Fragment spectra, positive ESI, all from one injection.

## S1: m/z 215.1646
67.0552   17 (C5H7+ loss of C7H16O3) / 69.0709   28 (C5H9+ loss of C7H14O3) / 71.0501   14 (C4H7O+ loss of C8H16O2) / 81.0708   43 (C6H9+ loss of C6H14O3) / 85.0656   18 (C5H9O+ loss of C7H14O2)
91.0550   15 (C7H7+ loss of C5H16O3) / 93.0707   20 (C7H9+ loss of C5H14O3) / 95.0863   71 (C7H11+ loss of C5H12O3) / 97.0656   84 (C6H9O+ loss of C6H14O2) / 99.0448   26 (C5H7O2+ loss of C7H16O)
99.0812   15 (C6H11O+ loss of C6H12O2) / 105.0706   18 (C8H9+ loss of C4H14O3) / 107.0862   30 (C8H11+ loss of C4H12O3) / 109.1019   71 (C8H13+ loss of C4H10O3) / 119.0862   22 (C9H11+ loss of C3H12O3)
121.1018   31 (C9H13+ loss of C3H10O3) / 123.0811   25 / 123.1176   17 (C9H15+ loss of C3H8O3) / 133.1017   100 (C10H13+ loss of C2H10O3) / 137.0966   14 (C9H13O+ loss of C3H10O2)
137.1331   18 (C10H17+ loss of C2H6O3) / 151.1123   76 (C10H15O+ loss of C2H8O2) / 161.1331   74 (C12H17+ loss of 3 H2O) / 169.1231   16 (C10H17O2+ loss of C2H6O) / 179.1077   20
179.1437   45 (C12H19O+ loss of 2 H2O) / 180.0690   17 / 197.1545   22 (C12H21O2+ loss of H2O)
Best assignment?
Likely formula C12H22O3 ([M+H]+, ion C12H23O3+). Retention time: 836 s.

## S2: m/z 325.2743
67.0552   12 (C5H7+) / 69.0708   37 (C5H9+) / 81.0707   52 (C6H9+) / 83.0864   34 (C6H11+) / 85.0656   12
93.0707   56 (C7H9+) / 95.0499   100 (C6H7O+) / 95.0863   50 (C7H11+) / 97.0656   12 (C6H9O+) / 97.1019   13 (C7H13+)
107.0862   34 (C8H11+) / 109.0655   31 (C7H9O+) / 109.1018   41 (C8H13+) / 111.0811   20 (C7H11O+) / 119.0861   14 (C9H11+)
121.1018   32 (C9H13+) / 123.0810   16 (C8H11O+) / 123.1174   29 (C9H15+) / 127.0760   16 (C7H11O2+ loss of C13H26O) / 133.1017   19 (C10H13+ loss of C10H24O3)
135.1173   22 (C10H15+ loss of C10H22O3) / 139.1122   13 (C9H15O+ loss of C11H22O2) / 145.1017   11 (C11H13+ loss of C9H24O3) / 147.1174   12 (C11H15+ loss of C9H22O3) / 149.0967   11 (C10H13O+ loss of C10H24O2)
149.1330   26 (C11H17+ loss of C9H20O3) / 163.1122   18 (C11H15O+ loss of C9H22O2) / 289.1828   11
Identity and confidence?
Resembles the [M+H]+ spectrum of Chaulmoogric Acid (O=C(O)CCCCCCCCCCCCC1C=CCC1, m/z 281.2475); the precursor differs by +C2H4O. Formula C20H36O3, [M+H]+. Treat the relationship as a lead only. Retention time: 836 s.

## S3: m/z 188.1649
57.0709   26 (C4H9+ loss of C6H13NO2) / 62.0610   100 (C2H8NO+ loss of C8H14O) / 67.0552   4 / 81.0708   10 (C6H9+ loss of C4H13NO2) / 82.0741   8
109.1019   6 (C8H13+ loss of C2H9NO2) / 123.1175   18 (C9H15+ loss of CH7NO2) / 124.1208   34 / 125.0967   4 (C8H13O+ loss of C2H9NO) / 127.1123   16 (C8H15O+ loss of C2H7NO)
170.1544   6 (C10H20NO+ loss of H2O) / 171.1385   20 (C10H19O2+ loss of NH3) / 188.1656   7 (C10H22NO2+ (precursor))
What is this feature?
Likely formula C10H21NO2 ([M+H]+, ion C10H22NO2+). Retention time: 836 s.
Candidates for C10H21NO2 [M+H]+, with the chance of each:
NAE 8:0, CCCCCCCC(=O)NCCO (0.49)
none of these (0.51)

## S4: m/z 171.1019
55.0553   28 (C4H7+ loss of C5H8O3) / 57.0346   10 (C3H5O+ loss of C6H10O2) / 57.0710   16 (C4H9+ loss of C5H6O3) / 67.0552   11 (C5H7+ loss of C4H8O3) / 69.0709   98 (C5H9+ loss of C4H6O3)
71.0501   13 (C4H7O+ loss of C5H8O2) / 79.0550   12 (C6H7+ loss of C3H8O3) / 81.0708   28 (C6H9+ loss of C3H6O3) / 83.0500   14 (C5H7O+ loss of C4H8O2) / 83.0864   47 (C6H11+ loss of C3H4O3)
93.0707   50 (C7H9+ loss of C2H6O3) / 95.0500   11 / 95.0863   34 (C7H11+ loss of C2H4O3) / 97.0656   31 (C6H9O+ loss of C3H6O2) / 97.1020   25 (C7H13+ loss of C2H2O3)
107.0863   48 (C8H11+ loss of CH2O2 + H2O) / 109.1020   21 (C8H13+ loss of CH2O3) / 111.0449   20 / 111.0812   100 (C7H11O+ loss of C2H4O2) / 111.1176   44
113.0605   11 / 125.0967   69 (C8H13O+ loss of CH2O2) / 125.1330   10 / 135.0813   10 / 135.1174   36
153.0918   33 / 153.1281   42 / 171.1020   19 (C9H15O3+ (precursor))
Best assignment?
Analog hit: FA 13:1;O2 | [M+H-H2O]+ | delta -56.0626 | -C4H8. Ion formula C9H15O3+. The link is tentative. Retention time: 838 s.

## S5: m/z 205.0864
57.0709   3 / 67.0552   5 (C5H7+ loss of C7H6O3) / 79.0551   9 (C6H7+ loss of C6H6O3) / 81.0707   7 (C6H9+ loss of C6H4O3) / 87.0449   24 (C4H7O2+ loss of C8H6O)
91.0549   4 / 95.0862   6 / 105.0704   3 / 107.0861   4 / 109.1018   14
117.0701   3 / 119.0861   3 / 121.1019   3 / 123.1174   11 / 131.0861   3
135.0808   5 (C9H11O+ loss of C3H2O2) / 145.1015   6 / 147.0446   100 (C9H7O2+ loss of C3H6O) / 147.1171   3 / 149.0239   10 (C8H5O3+ loss of C4H8)
149.1333   3 / 159.0811   4 / 159.1173   8 / 177.0916   6 (C11H13O2+ loss of CO) / 187.1125   4
187.1484   4 / 188.0706   3 / 205.0867   7 (C12H13O3+ (precursor))
What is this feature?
Composition C12H13O3+; not identified further. Retention time: 839 s.

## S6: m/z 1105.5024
130.0656   5 (C9H8N+) / 132.0811   5 (C9H10N+) / 136.0761   26 (C8H10NO+) / 144.0812   5 (C10H10N+) / 159.0921   29 (C10H11N2+)
169.0765   100 (C11H9N2+) / 170.0605   5 (C11H8NO+) / 181.0977   7 (C9H13N2O2+) / 268.1452   13 (C16H18N3O+) / 270.1239   6
296.1396   6 / 301.1556   20 (C17H21N2O3+) / 314.1508   6 (C17H20N3O3+) / 342.1459   17 / 427.2357   7
451.1987   16 / 477.2152   13 / 479.1943   18 / 496.2198   5 / 505.2097   25
534.2362   5 / 552.2463   9 / 562.2309   17 / 580.2425   10 / 590.2252   5
642.2546   5 / 659.2821   5 / 687.2804   6
Best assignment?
Ion C56H69N10O14+; neutral C56H68N10O14, RDBE 28; structure open. Retention time: 841 s.

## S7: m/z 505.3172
95.0863   42 (C7H11+) / 107.0863   34 (C8H11+) / 111.0811   47 (C7H11O+) / 119.0861   42 (C9H11+) / 121.1018   40 (C9H13+)
133.1017   47 (C10H13+) / 145.1018   47 (C11H13+) / 147.1174   52 (C11H15+) / 159.1174   61 (C12H15+) / 161.0967   44 (C11H13O+)
161.1331   81 (C12H17+) / 171.1174   38 (C13H15+) / 173.1332   100 (C13H17+) / 175.1488   49 (C13H19+) / 177.1281   74 (C12H17O+)
185.1333   49 (C14H17+) / 187.1489   66 (C14H19+) / 189.1282   98 (C13H17O+) / 191.1438   95 (C13H19O+) / 203.1440   50 (C14H19O+)
205.1595   31 (C14H21O+) / 207.1387   38 (C13H19O2+) / 215.1440   41 (C15H19O+) / 217.1594   42 (C15H21O+) / 233.1547   33 (C15H21O2+)
395.2969   32 (C27H39O2+ loss of C2H6O5) / 405.2804   47 (C28H37O2+ loss of CH8O5) / 423.2904   42 (C28H39O3+ loss of CH6O4)
What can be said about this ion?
Likely formula C29H44O7 ([M+H]+, ion C29H45O7+). Retention time: 844 s.

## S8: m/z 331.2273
67.0552   33 (C5H7+) / 81.0707   77 (C6H9+) / 83.0863   30 (C6H11+) / 93.0706   45 (C7H9+) / 95.0862   64 (C7H11+)
99.0812   23 (C6H11O+) / 107.0862   44 (C8H11+) / 109.1018   42 (C8H13+) / 121.1017   100 (C9H13+) / 133.1017   29 (C10H13+ loss of C11H18O3)
135.1173   90 (C10H15+ loss of C11H16O3) / 139.1122   23 (C9H15O+ loss of C12H16O2) / 147.1173   37 (C11H15+ loss of C10H16O3) / 149.1330   47 (C11H17+ loss of C10H14O3) / 159.1173   29 (C12H15+ loss of C9H16O3)
161.1330   72 (C12H17+ loss of C9H14O3) / 175.1487   34 (C13H19+ loss of C8H12O3) / 195.1023   24 (C11H15O3+ loss of C10H16) / 231.1386   43 (C15H19O2+ loss of C6H12O) / 253.0868   65
259.2065   28 (C18H27O+ loss of C3H4O2) / 267.2117   32 (C20H27+ loss of CH2O2 + H2O) / 271.0974   27 / 277.2180   53 (C18H29O2+ loss of C3H2O) / 287.0825   27
295.2023   23 / 313.2170   92 (C21H29O2+ loss of H2O) / 331.2278   67 (C21H31O3+ (precursor))
What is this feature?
Composition C21H31O3+; not identified further. Retention time: 844 s.

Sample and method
Organism: Mus musculus
Mass spectrometer: Q-Exactive
Study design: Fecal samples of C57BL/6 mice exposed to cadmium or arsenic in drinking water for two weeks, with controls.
Time: 2 weeks exposure
Medium: drinking water
Method: nanoLC Q-Exactive positive DDA
Strain: C57BL/6
Material: feces
Study: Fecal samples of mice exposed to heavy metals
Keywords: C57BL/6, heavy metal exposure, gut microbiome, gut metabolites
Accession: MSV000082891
